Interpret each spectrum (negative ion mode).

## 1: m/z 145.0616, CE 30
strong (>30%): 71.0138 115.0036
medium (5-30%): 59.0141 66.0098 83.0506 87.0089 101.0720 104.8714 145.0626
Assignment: Ion C5H9N2O3-, likely [M-H]- of C5H10N2O3; structure open. Retention time: 243 s.
Peak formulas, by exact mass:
- 145.0626 C5H9N2O3- precursor
- 101.0720 C4H9N2O- loss of CO2
- 87.0089 C3H3O3- loss of C2H6N2
- 71.0138 C3H3O2- loss of C2H6N2O
- 59.0141 C2H3O2- loss of C3H6N2O
Chance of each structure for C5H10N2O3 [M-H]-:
- Ala-gly, CC(N)C(=O)NCC(=O)O: 37%
- Glutamine, NC(=O)CCC(N)C(=O)O: 8%
- something else: 55%

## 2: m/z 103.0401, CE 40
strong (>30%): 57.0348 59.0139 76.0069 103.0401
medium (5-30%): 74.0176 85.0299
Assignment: Composition C4H7O3-; not identified further. Retention time: 133 s.
Peak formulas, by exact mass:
- 103.0401 C4H7O3- precursor
- 85.0299 C4H5O2- loss of H2O
- 59.0139 C2H3O2- loss of C2H4O
- 57.0348 C3H5O- loss of CH2O2

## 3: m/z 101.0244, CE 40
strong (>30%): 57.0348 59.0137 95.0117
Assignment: Ion C4H5O3-, likely [M-H]- of C4H6O3; structure open. Retention time: 233 s.
Peak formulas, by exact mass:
- 59.0137 C2H3O2- loss of C2H2O
- 57.0348 C3H5O- loss of CO2
Chance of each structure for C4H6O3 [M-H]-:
- 3-hydroxybut-2-enoic acid, CC(O)=CC(=O)O: 28%
- 4-hydroxy-4-methyloxetan-2-one, CC1(O)CC(=O)O1: 9%
- 3-hydroxybut-3-enoic Acid, C=C(O)CC(=O)O: 8%
- Acetic anhydride, CC(=O)OC(C)=O: 5%
- something else: 50%

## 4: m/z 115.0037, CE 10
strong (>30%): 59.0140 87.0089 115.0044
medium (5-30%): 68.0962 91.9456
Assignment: Ion C4H3O4-, likely [M-H]- of C4H4O4; structure open. Retention time: 268 s.
Peak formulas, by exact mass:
- 115.0044 C4H3O4- precursor
- 87.0089 C3H3O3- loss of CO
- 59.0140 C2H3O2- loss of C2O2
Chance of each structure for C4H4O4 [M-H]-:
- Glycolide, O=C1COC(=O)CO1: 38%
- 2,3,4-trihydroxycyclobut-2-en-1-one, O=C1C(O)=C(O)C1O: 8%
- something else: 54%

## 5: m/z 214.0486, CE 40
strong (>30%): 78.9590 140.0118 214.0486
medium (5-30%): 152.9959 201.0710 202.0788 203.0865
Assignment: Composition C5H13NO6P-; not identified further. Retention time: 302 s.
Peak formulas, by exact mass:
- 214.0486 C5H13NO6P- precursor
- 152.9959 C3H6O5P- loss of C2H7NO
- 140.0118 C2H7NO4P- loss of C3H6O2
- 78.9590 O3P- loss of C5H13NO3

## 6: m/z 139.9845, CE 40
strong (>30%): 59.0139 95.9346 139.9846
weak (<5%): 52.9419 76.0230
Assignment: Ion C2H6NO2S2-, likely [M-H]- of C2H7NO2S2; structure open. Retention time: 182 s.
Peak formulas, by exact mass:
- 139.9846 C2H6NO2S2- precursor
- 76.0230 C2H6NS- loss of O2S
- 59.0139 C2H3O2- loss of H3NS2
Chance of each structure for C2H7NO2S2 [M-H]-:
- [hydroxysulfonothioyl(methyl)amino]methane, CN(C)S(=O)(O)=S: 48%
- Thiotaurine, NCCS(=O)(O)=S: 9%
- something else: 43%

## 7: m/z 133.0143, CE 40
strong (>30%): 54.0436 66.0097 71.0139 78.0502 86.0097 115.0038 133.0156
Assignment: Composition C4H5O5-; not identified further. Retention time: 268 s.
Peak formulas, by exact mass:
- 133.0156 C4H5O5- precursor
- 115.0038 C4H3O4- loss of H2O
- 71.0139 C3H3O2- loss of CH2O3

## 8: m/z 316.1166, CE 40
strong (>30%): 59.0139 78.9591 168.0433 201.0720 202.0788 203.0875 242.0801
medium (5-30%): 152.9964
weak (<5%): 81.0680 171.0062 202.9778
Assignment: [M+CH3COO]- of C8H20NO6P: Glycero-3-phosphocholine, C[N+](C)(C)CCOP(=O)([O-])OCC(O)CO. Retention time: 279 s.
Peak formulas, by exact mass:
- 242.0801 C7H17NO6P- loss of C3H6O2
- 168.0433 C4H11NO4P- loss of C6H12O4
- 152.9964 C3H6O5P- glycerophosphate minus water
- 78.9591 O3P- metaphosphate
- 59.0139 C2H3O2-
Chance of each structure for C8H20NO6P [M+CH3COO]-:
- Glycero-3-phosphocholine, C[N+](C)(C)CCOP(=O)([O-])OCC(O)CO: 94%
- something else: 6%

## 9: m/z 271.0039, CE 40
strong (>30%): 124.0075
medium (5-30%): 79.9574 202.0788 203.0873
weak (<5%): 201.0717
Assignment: Composition C4H12N2NaO6S2-; not identified further. This ion alone may not settle the call. Retention time: 241 s.
Peak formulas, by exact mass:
- 124.0075 C2H6NO3S- loss of C2H6NNaO3S

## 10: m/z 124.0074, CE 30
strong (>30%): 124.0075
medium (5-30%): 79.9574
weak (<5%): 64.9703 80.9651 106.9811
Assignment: [M-H]- of C2H7NO3S: Taurine, NCCS(=O)(=O)O. Retention time: 244 s.
Peak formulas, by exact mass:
- 124.0075 C2H6NO3S- precursor
- 106.9811 C2H3O3S- loss of NH3
Chance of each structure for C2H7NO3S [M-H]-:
- Taurine, NCCS(=O)(=O)O: 97%
- something else: 3%

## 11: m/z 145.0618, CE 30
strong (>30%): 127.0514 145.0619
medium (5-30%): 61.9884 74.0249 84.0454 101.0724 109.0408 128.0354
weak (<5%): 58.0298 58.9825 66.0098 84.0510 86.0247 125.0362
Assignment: C5H10N2O3, seen as [M-H]-. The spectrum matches Glutamine, NC(=O)CCC(N)C(=O)O (MSI level 2). The spectrum does not separate it from Ala-gly (CC(N)C(=O)NCC(=O)O). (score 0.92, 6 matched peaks). Retention time: 275 s.
Peak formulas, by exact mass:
- 145.0619 C5H9N2O3- precursor
- 128.0354 C5H6NO3- loss of NH3
- 127.0514 C5H7N2O2- loss of H2O
- 109.0408 C5H5N2O- loss of 2 H2O
- 101.0724 C4H9N2O- loss of CO2
- 84.0454 C4H6NO- loss of CH3NO2
- 74.0249 C2H4NO2- loss of C3H5NO

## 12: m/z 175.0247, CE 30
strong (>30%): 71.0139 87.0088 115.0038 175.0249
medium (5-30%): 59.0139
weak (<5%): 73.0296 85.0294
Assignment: Putatively Ascorbic acid (C6H8O6, [M-H]-): OC1=C(O)C(C(O)CO)OC1=O Ambiguous: OCC(O)c1oc(O)c(O)c1O fits too. Retention time: 271 s.
Peak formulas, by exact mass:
- 175.0249 C6H7O6- precursor
- 115.0038 C4H3O4- loss of C2H4O2
- 87.0088 C3H3O3- loss of C3H4O3
- 85.0294 C4H5O2- loss of C2H2O4
- 73.0296 C3H5O2- loss of C3H2O4
- 71.0139 C3H3O2- loss of C3H4O4
- 59.0139 C2H3O2- loss of C4H4O4

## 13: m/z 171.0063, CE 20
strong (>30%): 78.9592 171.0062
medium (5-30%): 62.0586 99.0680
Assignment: Ion C3H8O6P-, likely [M-H]- of C3H9O6P; structure open. Retention time: 276 s.
Peak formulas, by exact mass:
- 171.0062 C3H8O6P- precursor
- 78.9592 O3P- loss of C3H8O3
Chance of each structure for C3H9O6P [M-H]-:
- Glycerol 3-phosphate, O=P(O)(O)OCC(O)CO: 37%
- Glycerol 2-phosphate, O=P(O)(O)OC(CO)CO: 7%
- something else: 56%

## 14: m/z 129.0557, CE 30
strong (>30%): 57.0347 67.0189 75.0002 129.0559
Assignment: Ion C6H9O3-, likely [M-H]- of C6H10O3; structure open. Retention time: 160 s.
Peak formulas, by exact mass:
- 129.0559 C6H9O3- precursor
- 67.0189 C4H3O- loss of C2H6O2
- 57.0347 C3H5O- loss of C3H4O2
Chance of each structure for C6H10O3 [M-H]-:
- 4-Acetylbutyric acid, CC(=O)CCCC(=O)O: 34%
- something else: 66%

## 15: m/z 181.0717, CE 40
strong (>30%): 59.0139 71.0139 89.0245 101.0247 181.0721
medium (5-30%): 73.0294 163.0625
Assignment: Level 3: C6H14O6 | [M-H]- | Mannitol or isomer | OCC(O)C(O)C(O)C(O)CO Regioisomers cannot be ruled out by MS2. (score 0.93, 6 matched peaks). Retention time: 203 s.
Peak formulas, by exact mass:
- 181.0721 C6H13O6- precursor
- 101.0247 C4H5O3- loss of C2H8O3
- 89.0245 C3H5O3- loss of C3H8O3
- 73.0294 C3H5O2- loss of C3H8O4
- 71.0139 C3H3O2- loss of C3H10O4
- 59.0139 C2H3O2- loss of C4H10O4

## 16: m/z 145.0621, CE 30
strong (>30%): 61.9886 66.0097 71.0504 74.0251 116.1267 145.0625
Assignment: Composition C5H9N2O3-; not identified further. Retention time: 182 s.
Peak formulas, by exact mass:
- 145.0625 C5H9N2O3- precursor
- 74.0251 C2H4NO2- loss of C3H5NO
- 71.0504 C4H7O- loss of CH2N2O2

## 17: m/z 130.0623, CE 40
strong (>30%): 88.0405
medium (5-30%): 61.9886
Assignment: Composition C4H8N3O2-; not identified further. Retention time: 243 s.
Peak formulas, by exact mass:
- 88.0405 C3H6NO2- loss of CH2N2

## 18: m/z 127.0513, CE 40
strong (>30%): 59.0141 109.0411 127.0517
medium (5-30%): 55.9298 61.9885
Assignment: Composition C5H7N2O2-; not identified further. Retention time: 274 s.
Peak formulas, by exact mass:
- 127.0517 C5H7N2O2- precursor
- 109.0411 C5H5N2O- loss of H2O
- 59.0141 C2H3O2- loss of C3H4N2

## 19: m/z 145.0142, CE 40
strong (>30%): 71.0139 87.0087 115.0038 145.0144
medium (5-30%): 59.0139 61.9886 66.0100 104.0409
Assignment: Composition C5H5O5-; not identified further. Retention time: 240 s.
Peak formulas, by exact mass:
- 145.0144 C5H5O5- precursor
- 115.0038 C4H3O4- loss of CH2O
- 87.0087 C3H3O3- loss of C2H2O2
- 71.0139 C3H3O2- loss of C2H2O3
- 59.0139 C2H3O2- loss of C3H2O3

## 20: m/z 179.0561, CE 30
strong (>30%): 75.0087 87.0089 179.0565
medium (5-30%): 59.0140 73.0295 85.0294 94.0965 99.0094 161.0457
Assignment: Ion C6H11O6-, likely [M-H]- of C6H12O6; structure open. Retention time: 244 s.
Peak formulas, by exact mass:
- 179.0565 C6H11O6- precursor
- 161.0457 C6H9O5- loss of H2O
- 99.0094 C4H3O3- loss of C2H8O3
- 87.0089 C3H3O3- loss of C3H8O3
- 85.0294 C4H5O2- loss of C2H6O4
- 75.0087 C2H3O3- loss of C4H8O3
- 73.0295 C3H5O2- loss of C3H6O4
- 59.0140 C2H3O2- loss of C4H8O4
Chance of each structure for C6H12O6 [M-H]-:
- 2,3,4,5-tetrahydroxyhexanoic acid, CC(O)C(O)C(O)C(O)C(=O)O: 26%
- myo-Inositol, OC1C(O)C(O)C(O)C(O)C1O: 20%
- something else: 54%

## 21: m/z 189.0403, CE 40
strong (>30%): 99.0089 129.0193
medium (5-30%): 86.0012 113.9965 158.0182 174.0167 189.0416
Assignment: Composition C7H9O6-; not identified further. Retention time: 194 s.
Peak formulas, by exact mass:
- 189.0416 C7H9O6- precursor
- 174.0167 C6H6O6-•
- 129.0193 C5H5O4- loss of C2H4O2
- 113.9965 C4H2O4-•
- 99.0089 C4H3O3- loss of C3H6O3

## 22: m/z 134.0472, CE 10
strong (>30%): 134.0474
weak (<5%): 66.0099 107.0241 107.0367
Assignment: Composition C5H4N5-; not identified further. Retention time: 179 s.
Peak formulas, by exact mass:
- 134.0474 C5H4N5- precursor
- 107.0367 C4H3N4- loss of HCN

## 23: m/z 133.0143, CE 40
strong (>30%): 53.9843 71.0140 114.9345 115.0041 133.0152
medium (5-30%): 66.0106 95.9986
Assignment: Composition C4H5O5-; not identified further. Retention time: 242 s.
Peak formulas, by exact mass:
- 133.0152 C4H5O5- precursor
- 115.0041 C4H3O4- loss of H2O
- 71.0140 C3H3O2- loss of CH2O3

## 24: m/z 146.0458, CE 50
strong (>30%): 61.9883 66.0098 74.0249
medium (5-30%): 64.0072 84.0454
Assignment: Composition C5H8NO4-; not identified further. Retention time: 212 s.
Peak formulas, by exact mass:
- 84.0454 C4H6NO- loss of CH2O3
- 74.0249 C2H4NO2- loss of C3H4O2

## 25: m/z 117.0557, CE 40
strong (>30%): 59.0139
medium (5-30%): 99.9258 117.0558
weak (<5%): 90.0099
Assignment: Composition C5H9O3-; not identified further. Retention time: 116 s.
Peak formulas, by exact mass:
- 117.0558 C5H9O3- precursor
- 59.0139 C2H3O2- loss of C3H6O

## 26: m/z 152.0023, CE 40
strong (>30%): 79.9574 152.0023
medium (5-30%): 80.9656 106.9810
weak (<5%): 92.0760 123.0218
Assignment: Ion C3H6NO4S-, likely [M-H]- of C3H7NO4S; structure open. Retention time: 159 s.
Peak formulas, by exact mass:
- 152.0023 C3H6NO4S- precursor
- 106.9810 C2H3O3S- loss of CH3NO
- 80.9656 HO3S- loss of C3H5NO
Chance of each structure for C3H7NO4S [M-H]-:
- 2-formamidoethanesulfonic acid, O=CNCCS(=O)(=O)O (in silico): 19%
- something else: 81%

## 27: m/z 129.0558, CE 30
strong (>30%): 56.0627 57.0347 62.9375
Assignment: Ion C6H9O3-, likely [M-H]- of C6H10O3; structure open. Retention time: 296 s.
Peak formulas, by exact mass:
- 57.0347 C3H5O- loss of C3H4O2
Chance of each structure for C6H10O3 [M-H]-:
- 4-Acetylbutyric acid, CC(=O)CCCC(=O)O: 34%
- 4-hydroxy-4-methylpent-2-enoic acid, CC(C)(O)C=CC(=O)O: 4%
- something else: 62%

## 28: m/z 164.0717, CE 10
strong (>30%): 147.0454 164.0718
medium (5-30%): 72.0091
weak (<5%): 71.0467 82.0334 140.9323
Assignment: Composition C9H10NO2-; not identified further. Retention time: 131 s.
Peak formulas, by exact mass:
- 164.0718 C9H10NO2- precursor
- 147.0454 C9H7O2- loss of NH3
- 72.0091 C2H2NO2- loss of C7H8

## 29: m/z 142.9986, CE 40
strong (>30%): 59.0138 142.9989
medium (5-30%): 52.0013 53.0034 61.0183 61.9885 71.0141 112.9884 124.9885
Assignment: Composition C5H3O5-; not identified further. Retention time: 271 s.
Peak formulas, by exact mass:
- 142.9989 C5H3O5- precursor
- 112.9884 C4HO4- loss of CH2O
- 71.0141 C3H3O2- loss of C2O3
- 59.0138 C2H3O2- loss of C3O3
- 53.0034 C3HO- loss of C2H2O4

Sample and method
Mass spectrometer: Thermo Orbitrap Exploris 120
This injection: run type: pooled QC; method: QC scan range m/z 70-1050; material: Colon; chromatography: HILIC; Atlantis Premier BEH Z-HILIC Column (2.1 × 100 mm, 1.7 μm)
Data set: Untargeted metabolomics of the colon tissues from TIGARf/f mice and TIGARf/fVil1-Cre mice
